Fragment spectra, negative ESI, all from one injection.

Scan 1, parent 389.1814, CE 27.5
{59.014 8 <C2H3O2-> | 61.988 3 | 71.014 3 <C3H3O2-> | 72.993 4 <C2HO3-> | 87.009 4 <C3H3O3-> | 89.024 1 | 101.024 2 | 123.009 4 | 124.017 4 | 165.128 17 <C11H17O-> | 166.132 1 | 193.123 3 <C12H17O2-> | 209.118 61 <C12H17O3-> | 210.121 4 | 227.129 10 <C12H19O4-> | 389.181 100 <C18H29O9- (precursor)>}
Annotation?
Ion formula C18H29O9-; adduct and structure open.

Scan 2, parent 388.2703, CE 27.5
{59.014 62 <C2H3O2-> | 61.988 100 | 192.948 41 | 331.842 44}
What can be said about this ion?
Ion formula C20H38NO6-; adduct and structure open.

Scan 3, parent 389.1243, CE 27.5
{59.014 6 | 71.014 3 | 101.024 2 | 143.050 7 <C10H7O-> | 159.081 2 <C11H11O-> | 183.082 3 <C13H11O-> | 185.061 12 <C12H9O2-> | 227.071 100 <C14H11O3-> | 228.075 7}
What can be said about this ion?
C20H22O8, seen as [M-H]-. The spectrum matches Piceid, OCC1OC(Oc2cc(O)cc(C=Cc3ccc(O)cc3)c2)C(O)C(O)C1O (MSI level 2). No standard was run, so an isomer is possible. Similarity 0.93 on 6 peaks.

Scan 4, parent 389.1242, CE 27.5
{59.014 3 | 143.050 8 <C10H7O-> | 159.081 2 <C11H11O-> | 183.081 3 <C13H11O-> | 185.061 12 <C12H9O2-> | 227.071 100 <C14H11O3-> | 228.075 7}
What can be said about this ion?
Neutral formula C20H22O8 ([M-H]-); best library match Piceid, SMILES C1(Oc2cc(O)cc(C=Cc3ccc(O)cc3)c2)OC(CO)C(O)C(O)C1O. Alternative with the same formula: E-Resveratroloside (OCC1OC(Oc2ccc(C=Cc3cc(O)cc(O)c3)cc2)C(O)C(O)C1O). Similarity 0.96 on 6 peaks.

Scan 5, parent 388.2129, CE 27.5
{61.988 5 | 81.035 11 <C5H5O-> | 123.045 5 <C7H7O2-> | 125.024 4 <C6H5O3-> | 151.004 2 | 152.011 2 | 247.207 2 | 249.186 5 <C16H25O2-> | 271.317 2 | 289.218 15 <C19H29O2- (C3HNO3 lost)> | 319.191 6 <C19H27O4- (C3H3NO lost)> | 329.248 5 | 333.207 100 <C20H29O4- (C2HNO lost)> | 334.210 9 | 345.242 4 | 347.218 2 | 347.260 8}
Which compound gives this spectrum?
Ion formula probably C22H30NO5-.

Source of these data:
Species named by the depositors: Ardisia japonica
MS platform: Q Exactive
Project: Reference metabolome of Ardisia japonica, several tissues, redundant spectra removed
